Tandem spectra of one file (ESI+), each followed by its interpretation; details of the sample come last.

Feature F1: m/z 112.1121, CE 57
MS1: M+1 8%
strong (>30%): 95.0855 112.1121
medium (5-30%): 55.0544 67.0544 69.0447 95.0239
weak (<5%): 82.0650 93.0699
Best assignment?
Fragment formulas: 95.0855 C7H11+, 67.0544 C5H7+, 55.0544 C4H7+. The ion is C7H14N+. Retention time: 356 s.

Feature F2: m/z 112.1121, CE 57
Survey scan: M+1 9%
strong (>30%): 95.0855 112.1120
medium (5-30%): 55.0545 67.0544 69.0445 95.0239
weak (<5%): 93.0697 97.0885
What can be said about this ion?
Fragments: 95.0855 C7H11+, 67.0544 C5H7+, 55.0545 C4H7+. The ion is C7H14N+. Retention time: 366 s.

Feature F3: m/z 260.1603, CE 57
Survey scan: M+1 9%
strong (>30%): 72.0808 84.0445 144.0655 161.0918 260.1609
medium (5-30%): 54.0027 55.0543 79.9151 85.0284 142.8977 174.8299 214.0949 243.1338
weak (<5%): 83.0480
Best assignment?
Likely formula C11H21N3O4 ([M+H]+, ion C11H22N3O4+). Class: Carboxylic acids and derivatives. Retention time: 365 s.
Ranked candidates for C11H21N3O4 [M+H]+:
0.14 COC(=O)C(CCC(N)=O)NC(=O)C(N)C(C)C (in silico)
0.86 not listed

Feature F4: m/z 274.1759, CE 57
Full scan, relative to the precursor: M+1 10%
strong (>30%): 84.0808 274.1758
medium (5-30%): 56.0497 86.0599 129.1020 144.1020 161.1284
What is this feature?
Peaks explained: 161.1284 C7H17N2O2+, 144.1020 C7H14NO2+, 84.0808 C5H10N+. Likely formula C12H23N3O4 ([M+H]+, ion C12H24N3O4+). Retention time: 365 s.

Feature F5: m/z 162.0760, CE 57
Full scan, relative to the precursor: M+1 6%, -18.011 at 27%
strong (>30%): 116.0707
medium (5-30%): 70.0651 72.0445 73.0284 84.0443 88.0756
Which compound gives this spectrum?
Main product ions: 116.0707 C5H10NO2+, 84.0443 C4H6NO+, 73.0284 C3H5O2+, 72.0445 C3H6NO+. The ion is C6H12NO4+. Retention time: 356 s.

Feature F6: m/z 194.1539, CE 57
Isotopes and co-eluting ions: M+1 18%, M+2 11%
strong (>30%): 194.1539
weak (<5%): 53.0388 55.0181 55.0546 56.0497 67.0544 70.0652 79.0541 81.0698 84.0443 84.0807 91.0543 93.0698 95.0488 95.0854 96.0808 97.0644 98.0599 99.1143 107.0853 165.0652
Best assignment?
Assigned ions: 98.0599 C5H8NO+, 91.0543 C7H7+, 81.0698 C6H9+, 79.0541 C6H7+, 70.0652 C4H8N+, 67.0544 C5H7+. Likely formula C12H19NO ([M+H]+, ion C12H20NO+). Retention time: 363 s.
Ranked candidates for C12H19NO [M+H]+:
0.15 1-azatricyclo[7.3.1.05,13]tridecan-2-one, O=C1CCC2CCCC3CCCN1C32
0.06 4-methyl-9-azatricyclo[7.3.0.03,5]dodecan-8-one, CC1C2CCC(=O)N3CCCC3CC12
0.05 C=CCC1CCCC(=O)N2CCCC12
0.74 not listed

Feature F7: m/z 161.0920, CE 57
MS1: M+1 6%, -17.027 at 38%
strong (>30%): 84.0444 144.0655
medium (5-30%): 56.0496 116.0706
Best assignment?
Assigned ions: 144.0655 C6H10NO3+, 116.0706 C5H10NO2+, 84.0444 C4H6NO+, 56.0496 C3H6N+. The ion is C6H13N2O3+. Class: Carboxylic acids and derivatives. Retention time: 357 s.

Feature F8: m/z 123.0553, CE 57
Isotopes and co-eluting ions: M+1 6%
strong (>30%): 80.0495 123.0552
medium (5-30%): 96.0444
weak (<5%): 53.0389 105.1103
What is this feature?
Losses: CHN (hydrogen cyanide) to 96.0444. Nicotinamide, C6H6N2O, [M+H]+, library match (level 2). SMILES N=C(O)c1cccnc1. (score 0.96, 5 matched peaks). Retention time: 358 s.

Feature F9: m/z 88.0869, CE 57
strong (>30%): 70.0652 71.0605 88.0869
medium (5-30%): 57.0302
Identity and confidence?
Likely formula C3H9N3 ([M+H]+, ion C3H10N3+). Retention time: 357 s.
Ranked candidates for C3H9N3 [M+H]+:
0.14 1,1-Dimethylguanidine, CN(C)C(=N)N
0.04 1,2-dimethylguanidine, CNC(=N)NC
0.82 not listed

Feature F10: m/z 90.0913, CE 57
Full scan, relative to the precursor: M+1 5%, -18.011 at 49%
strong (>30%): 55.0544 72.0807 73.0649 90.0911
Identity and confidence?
Assigned ions: 73.0649 C4H9O+, 72.0807 C4H10N+, 55.0544 C4H7+. The ion is C4H12NO+. Retention time: 365 s.
Ranked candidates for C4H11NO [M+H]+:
0.12 4-Amino-1-butanol, NCCCCO
0.88 not listed

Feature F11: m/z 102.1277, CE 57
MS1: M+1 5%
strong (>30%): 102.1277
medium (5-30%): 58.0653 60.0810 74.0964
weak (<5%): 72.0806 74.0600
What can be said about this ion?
Peaks explained: 74.0964 C4H12N+, 72.0806 C4H10N+, 60.0810 C3H10N+, 58.0653 C3H8N+. The ion is C6H16N+. Retention time: 365 s.

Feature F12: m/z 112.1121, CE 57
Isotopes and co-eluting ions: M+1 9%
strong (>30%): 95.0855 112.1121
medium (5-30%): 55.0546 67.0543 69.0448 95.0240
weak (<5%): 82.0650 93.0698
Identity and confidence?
Assigned ions: 95.0855 C7H11+, 67.0543 C5H7+, 55.0546 C4H7+. The ion is C7H14N+. Retention time: 361 s.

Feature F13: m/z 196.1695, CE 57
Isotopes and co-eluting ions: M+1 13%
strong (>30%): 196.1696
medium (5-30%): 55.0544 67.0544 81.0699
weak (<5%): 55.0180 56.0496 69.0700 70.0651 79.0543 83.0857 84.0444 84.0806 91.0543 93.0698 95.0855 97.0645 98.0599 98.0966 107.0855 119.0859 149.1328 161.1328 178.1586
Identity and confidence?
Assigned ions: 67.0544 C5H7+, 55.0544 C4H7+. Likely formula C12H21NO ([M+H]+, ion C12H22NO+). Retention time: 359 s.
Ranked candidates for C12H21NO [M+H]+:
0.16 5-[(E)-oct-1-enyl]pyrrolidin-2-one, CCCCCCC=CC1CCC(=O)N1
0.84 not listed

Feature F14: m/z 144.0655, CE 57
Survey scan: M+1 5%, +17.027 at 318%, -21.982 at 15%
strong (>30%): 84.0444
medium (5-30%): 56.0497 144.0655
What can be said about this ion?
The ion is C6H10NO3+. Class: Carboxylic acids and derivatives. Retention time: 358 s.

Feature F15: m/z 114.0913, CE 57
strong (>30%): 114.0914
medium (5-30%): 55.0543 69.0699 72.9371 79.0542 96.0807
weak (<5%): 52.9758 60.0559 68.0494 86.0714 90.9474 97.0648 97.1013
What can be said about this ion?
The ion is C6H12NO+. Possibly formed in the source. Retention time: 366 s.

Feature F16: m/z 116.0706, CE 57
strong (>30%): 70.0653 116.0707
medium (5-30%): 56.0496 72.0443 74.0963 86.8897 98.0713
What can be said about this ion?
Fragment formulas: 72.0443 C3H6NO+, 70.0653 C4H8N+, 56.0496 C3H6N+. The ion is C5H10NO2+. Retention time: 361 s.
Ranked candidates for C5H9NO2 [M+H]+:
0.29 Proline, O=C(O)C1CCCN1
0.71 not listed

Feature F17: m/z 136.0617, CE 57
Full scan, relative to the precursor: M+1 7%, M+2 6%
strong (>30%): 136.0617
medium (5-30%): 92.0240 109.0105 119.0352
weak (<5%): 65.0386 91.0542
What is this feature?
Peaks explained: 119.0352 C5H3N4+, 92.0240 C4H2N3+. The ion is C5H6N5+. Retention time: 357 s.

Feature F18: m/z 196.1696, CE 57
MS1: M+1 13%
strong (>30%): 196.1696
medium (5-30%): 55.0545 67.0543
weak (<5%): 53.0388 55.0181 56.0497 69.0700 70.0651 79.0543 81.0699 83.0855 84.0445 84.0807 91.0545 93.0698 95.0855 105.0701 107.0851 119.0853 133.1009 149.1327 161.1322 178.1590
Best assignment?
Fragment formulas: 84.0445 C4H6NO+, 81.0699 C6H9+, 67.0543 C5H7+, 55.0545 C4H7+. Likely formula C12H21NO ([M+H]+, ion C12H22NO+). Retention time: 363 s.
Ranked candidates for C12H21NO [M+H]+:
0.16 5-[(E)-oct-1-enyl]pyrrolidin-2-one, CCCCCCC=CC1CCC(=O)N1
0.84 not listed

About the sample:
Organism: Homo sapiens
MS platform: Thermo Q Exactive HF hybrid Orbitrap
Time: 4 days
Treatment: mock infection (DMEM only)
Strain: A549
Material: A549 cells
This injection: genotype: Human
Title: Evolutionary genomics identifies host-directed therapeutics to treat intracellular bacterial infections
